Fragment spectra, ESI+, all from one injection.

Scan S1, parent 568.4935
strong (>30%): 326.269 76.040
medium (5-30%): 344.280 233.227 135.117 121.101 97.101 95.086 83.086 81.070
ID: The ion is C34H66NO5+. Class: Carboxylic acids and derivatives. Observed at 8.3 min.
Assigned peaks: m/z 76.040 C2H6NO2+ | m/z 81.070 C6H9+ | m/z 83.086 C6H11+ | m/z 95.086 C7H11+ | m/z 97.101 C7H13+ | m/z 121.101 C9H13+ | m/z 135.117 C10H15+ | m/z 233.227 C17H29+ | m/z 326.269 C19H36NO3+ | m/z 344.280 C19H38NO4+

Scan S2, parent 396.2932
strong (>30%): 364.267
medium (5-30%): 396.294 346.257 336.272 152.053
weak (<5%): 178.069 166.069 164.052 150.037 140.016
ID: Likely formula C23H41NO2S ([M+H]+, ion C23H42NO2S+). Observed at 8.0 min.
Assigned peaks: m/z 152.053 C8H10NS+ | m/z 336.272 C21H38NS+ (loss of C2H4O2) | m/z 346.257 C22H36NS+ (loss of CH6O2) | m/z 364.267 C22H38NOS+ (loss of CH4O) | m/z 396.294 precursor

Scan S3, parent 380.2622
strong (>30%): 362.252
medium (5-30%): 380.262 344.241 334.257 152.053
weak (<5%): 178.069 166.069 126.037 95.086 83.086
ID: Ion formula probably C22H38NO2S+. Observed at 7.3 min.
Assigned peaks: m/z 152.053 C8H10NS+ | m/z 166.069 C9H12NS+ | m/z 334.257 C21H36NS+ (loss of CH2O2) | m/z 344.241 C22H34NS+ (loss of 2 H2O) | m/z 362.252 C22H36NOS+ (loss of H2O) | m/z 380.262 precursor

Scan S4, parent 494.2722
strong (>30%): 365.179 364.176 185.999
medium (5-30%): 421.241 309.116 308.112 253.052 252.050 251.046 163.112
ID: Unassigned. Observed at 6.3 min.

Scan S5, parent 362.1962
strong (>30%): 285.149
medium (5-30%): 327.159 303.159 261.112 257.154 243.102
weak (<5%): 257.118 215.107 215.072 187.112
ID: The ion is C20H28NO5+. Observed at 4.2 min.
Assigned peaks: m/z 215.107 C14H15O2+ (loss of C6H13NO3) | m/z 243.102 C15H15O3+ (loss of C5H13NO2) | m/z 257.118 C16H17O3+ (loss of C4H11NO2) | m/z 257.154 C17H21O2+ (loss of C3H7NO3) | m/z 261.112 C15H17O4+ (loss of C5H11NO) | m/z 285.149 C18H21O3+ (loss of C2H7NO2) | m/z 303.159 C18H23O4+ (loss of C2H5NO) | m/z 327.159 C20H23O4+ (loss of H2O + NH3)

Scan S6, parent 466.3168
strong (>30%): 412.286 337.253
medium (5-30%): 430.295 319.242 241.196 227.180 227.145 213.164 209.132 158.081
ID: [M+H]+, C26H43NO6, CC(CCC(O)=NCC(=O)O)C1CCC2C3C(O)CC4CC(O)CCC4(C)C3CC(O)C12C, glycocholic acid [level 2]. Observed at 3.6 min.
Assigned peaks: m/z 158.081 C7H12NO3+ (piece *C(C)CCC(O)=NCC(=O)O) | m/z 209.132 C16H17+ | m/z 213.164 C16H21+ | m/z 227.180 C17H23+ | m/z 241.196 C18H25+ | m/z 319.242 C24H31+ (loss of C2H13NO6) | m/z 337.253 C24H33O+ (loss of C2H11NO5) | m/z 412.286 C26H38NO3+ (loss of 3 H2O) | m/z 430.295 C26H40NO4+ (loss of 2 H2O)

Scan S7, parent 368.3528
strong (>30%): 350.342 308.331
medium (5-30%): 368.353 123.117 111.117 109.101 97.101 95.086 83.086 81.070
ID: The ion is C23H46NO2+. Observed at 6.9 min.
Assigned peaks: m/z 81.070 C6H9+ | m/z 83.086 C6H11+ | m/z 95.086 C7H11+ | m/z 97.101 C7H13+ | m/z 109.101 C8H13+ | m/z 111.117 C8H15+ | m/z 123.117 C9H15+ | m/z 308.331 C21H42N+ (loss of C2H4O2) | m/z 350.342 C23H44NO+ (loss of H2O) | m/z 368.353 precursor

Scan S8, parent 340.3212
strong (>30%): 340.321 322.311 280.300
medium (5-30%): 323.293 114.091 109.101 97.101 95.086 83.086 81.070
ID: Likely formula C21H41NO2 ([M+H]+, ion C21H42NO2+). Observed at 6.4 min.
Chance of each structure for C21H41NO2 [M+H]+: N-[(E,2S,3R)-3-hydroxynonadec-5-en-2-yl]acetamide, CCCCCCCCCCCCCC=CCC(O)C(C)NC(C)=O, p=0.18 | not listed, p=0.82
Assigned peaks: m/z 81.070 C6H9+ | m/z 83.086 C6H11+ | m/z 95.086 C7H11+ | m/z 97.101 C7H13+ | m/z 109.101 C8H13+ | m/z 114.091 C6H12NO+ | m/z 280.300 C19H38N+ (loss of C2H4O2) | m/z 322.311 C21H40NO+ (loss of H2O) | m/z 323.293 C21H39O2+ (loss of NH3) | m/z 340.321 precursor

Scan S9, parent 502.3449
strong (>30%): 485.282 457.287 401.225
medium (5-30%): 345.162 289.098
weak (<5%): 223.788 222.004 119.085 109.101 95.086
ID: Unassigned. Observed at 7.0 min.

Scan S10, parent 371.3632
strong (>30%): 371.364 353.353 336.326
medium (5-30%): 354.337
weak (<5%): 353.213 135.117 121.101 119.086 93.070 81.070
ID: Likely formula C22H46N2O2 ([M+H]+, ion C22H47N2O2+). Observed at 4.3 min.
Chance of each structure for C22H46N2O2 [M+H]+: CCCCCCC(O)CCCCCCCCCCC(=O)NCCCCN (in silico), p=0.15 | not listed, p=0.85
Assigned peaks: m/z 336.326 C22H42NO+ (loss of H2O + NH3) | m/z 353.353 C22H45N2O+ (loss of H2O) | m/z 354.337 C22H44NO2+ (loss of NH3) | m/z 371.364 precursor

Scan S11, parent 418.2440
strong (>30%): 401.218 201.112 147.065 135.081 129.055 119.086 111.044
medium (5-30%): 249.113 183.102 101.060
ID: The ion is C20H36NO8+. Observed at 4.4 min.
Assigned peaks: m/z 101.060 C5H9O2+ | m/z 111.044 C6H7O2+ | m/z 119.086 C9H11+ | m/z 129.055 C6H9O3+ | m/z 135.081 C9H11O+ | m/z 147.065 C6H11O4+ | m/z 183.102 C10H15O3+ | m/z 201.112 C10H17O4+ | m/z 401.218 C20H33O8+ (loss of NH3)

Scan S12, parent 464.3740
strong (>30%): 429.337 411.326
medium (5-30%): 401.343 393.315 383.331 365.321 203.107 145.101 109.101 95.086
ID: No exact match. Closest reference: cholestan-6-oxo-3,5-diol (LMST01010126), CC(C)CCCC(C)C1CCC2C3CC(=O)C4(O)CC(O)CCC4(C)C3CCC12C ([M+NH4]+ 436.3785), shifted by +27.9949 (+CO). Formula C28H46O4, [M+NH4]+. The scaffold is a hypothesis. Observed at 6.6 min.
Assigned peaks: m/z 95.086 C7H11+ | m/z 109.101 C8H13+ | m/z 145.101 C11H13+ | m/z 203.107 C13H15O2+ | m/z 365.321 C27H41+ (loss of CH9NO4) | m/z 383.331 C27H43O+ (loss of CH7NO3) | m/z 393.315 C28H41O+ (loss of H9NO3) | m/z 401.343 C27H45O2+ (loss of CH5NO2) | m/z 411.326 C28H43O2+ (loss of 2 H2O + NH3) | m/z 429.337 C28H45O3+ (loss of H2O + NH3)

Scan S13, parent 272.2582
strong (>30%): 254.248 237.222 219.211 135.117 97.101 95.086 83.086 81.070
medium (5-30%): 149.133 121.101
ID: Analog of 16-hydroxypalmitic acid (O=C(O)CCCCCCCCCCCCCCCO); mass difference -0.9840, +HN -O. Formula C16H33NO2, [M+H]+. Probably O replaced by NH (such as acid to amide); the site is not known. The scaffold is a hypothesis. Observed at 5.4 min.
Assigned peaks: m/z 81.070 C6H9+ (loss of C10H25NO2) | m/z 83.086 C6H11+ (loss of C10H23NO2) | m/z 95.086 C7H11+ (loss of C9H23NO2) | m/z 97.101 C7H13+ (loss of C9H21NO2) | m/z 121.101 C9H13+ (loss of C7H21NO2) | m/z 135.117 C10H15+ (loss of C6H19NO2) | m/z 149.133 C11H17+ (loss of C5H17NO2) | m/z 219.211 C16H27+ (loss of 2 H2O + NH3) | m/z 237.222 C16H29O+ (loss of H2O + NH3) | m/z 254.248 C16H32NO+ (loss of H2O)

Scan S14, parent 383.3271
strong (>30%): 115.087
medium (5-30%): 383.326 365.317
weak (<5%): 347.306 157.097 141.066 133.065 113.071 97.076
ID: Likely formula C22H42N2O3 ([M+H]+, ion C22H43N2O3+). Class: Carboxylic acids and derivatives. Observed at 5.5 min.
Chance of each structure for C22H42N2O3 [M+H]+: CCCCCCCCCCCCCCC(O)CC(=O)NC1CCCNC1=O (in silico), p=0.22 | not listed, p=0.78
Assigned peaks: m/z 115.087 C5H11N2O+ | m/z 365.317 C22H41N2O2+ (loss of H2O) | m/z 383.326 precursor

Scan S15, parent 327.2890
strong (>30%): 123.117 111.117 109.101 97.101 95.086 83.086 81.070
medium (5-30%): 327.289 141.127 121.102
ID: The ion is C20H39O3+. Observed at 6.3 min.
Assigned peaks: m/z 81.070 C6H9+ | m/z 83.086 C6H11+ | m/z 95.086 C7H11+ | m/z 97.101 C7H13+ | m/z 109.101 C8H13+ | m/z 111.117 C8H15+ | m/z 121.102 C9H13+ | m/z 123.117 C9H15+ | m/z 141.127 C9H17O+ (loss of C11H22O2) | m/z 327.289 precursor

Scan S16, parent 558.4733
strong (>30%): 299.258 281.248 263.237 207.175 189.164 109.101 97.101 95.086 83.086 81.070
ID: Likely formula C32H60O6 ([M+NH4]+, ion C32H64NO6+). Class: Fatty Acyls. Observed at 6.8 min.
Assigned peaks: m/z 81.070 C6H9+ | m/z 83.086 C6H11+ | m/z 95.086 C7H11+ | m/z 97.101 C7H13+ | m/z 109.101 C8H13+ | m/z 189.164 C14H21+ | m/z 207.175 C14H23O+ | m/z 263.237 C18H31O+ | m/z 281.248 C18H33O2+ | m/z 299.258 C18H35O3+

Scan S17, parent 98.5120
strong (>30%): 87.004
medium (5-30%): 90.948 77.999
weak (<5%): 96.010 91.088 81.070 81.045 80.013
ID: No confident match or formula. Observed at 4.2 min.

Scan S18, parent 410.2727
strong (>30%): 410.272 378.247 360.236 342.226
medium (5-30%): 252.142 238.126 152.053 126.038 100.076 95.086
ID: Likely formula C23H39NO3S ([M+H]+, ion C23H40NO3S+). Observed at 6.8 min.
Assigned peaks: m/z 95.086 C7H11+ | m/z 100.076 C5H10NO+ | m/z 126.038 C6H8NS+ | m/z 152.053 C8H10NS+ | m/z 238.126 C13H20NOS+ (loss of C10H20O2) | m/z 252.142 C14H22NOS+ (loss of C9H18O2) | m/z 342.226 C22H32NS+ (loss of CH8O3) | m/z 360.236 C22H34NOS+ (loss of CH6O2) | m/z 378.247 C22H36NO2S+ (loss of CH4O) | m/z 410.272 precursor

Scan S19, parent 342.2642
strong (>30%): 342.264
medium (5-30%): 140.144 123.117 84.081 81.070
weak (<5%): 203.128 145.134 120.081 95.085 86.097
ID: The ion is C19H36NO4+. Class: Fatty Acyls. Observed at 3.0 min.
Assigned peaks: m/z 81.070 C6H9+ | m/z 84.081 C5H10N+ | m/z 86.097 C5H12N+ | m/z 95.085 C7H11+ | m/z 120.081 C8H10N+ | m/z 123.117 C9H15+ | m/z 140.144 C9H18N+ | m/z 203.128 C10H19O4+ (loss of C9H17N) | m/z 342.264 precursor

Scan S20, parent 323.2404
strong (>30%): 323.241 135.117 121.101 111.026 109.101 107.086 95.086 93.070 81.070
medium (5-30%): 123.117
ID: Best formula C20H34OS as [M+H]+; not identified further. Observed at 5.9 min.
Assigned peaks: m/z 81.070 C6H9+ | m/z 93.070 C7H9+ | m/z 95.086 C7H11+ | m/z 107.086 C8H11+ | m/z 109.101 C8H13+ | m/z 111.026 C6H7S+ | m/z 121.101 C9H13+ | m/z 123.117 C9H15+ | m/z 135.117 C10H15+ (loss of C10H20OS) | m/z 323.241 precursor

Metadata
Sample origin: Homo sapiens
Mass spectrometer: Q Exactive
Study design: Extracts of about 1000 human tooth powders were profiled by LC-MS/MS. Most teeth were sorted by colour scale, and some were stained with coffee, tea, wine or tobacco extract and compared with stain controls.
Clinical group: no disease reported
Method: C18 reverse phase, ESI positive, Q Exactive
Material: tooth powder
Extract: methanol-water (1:1)
Data set: phase2 1000 teeth
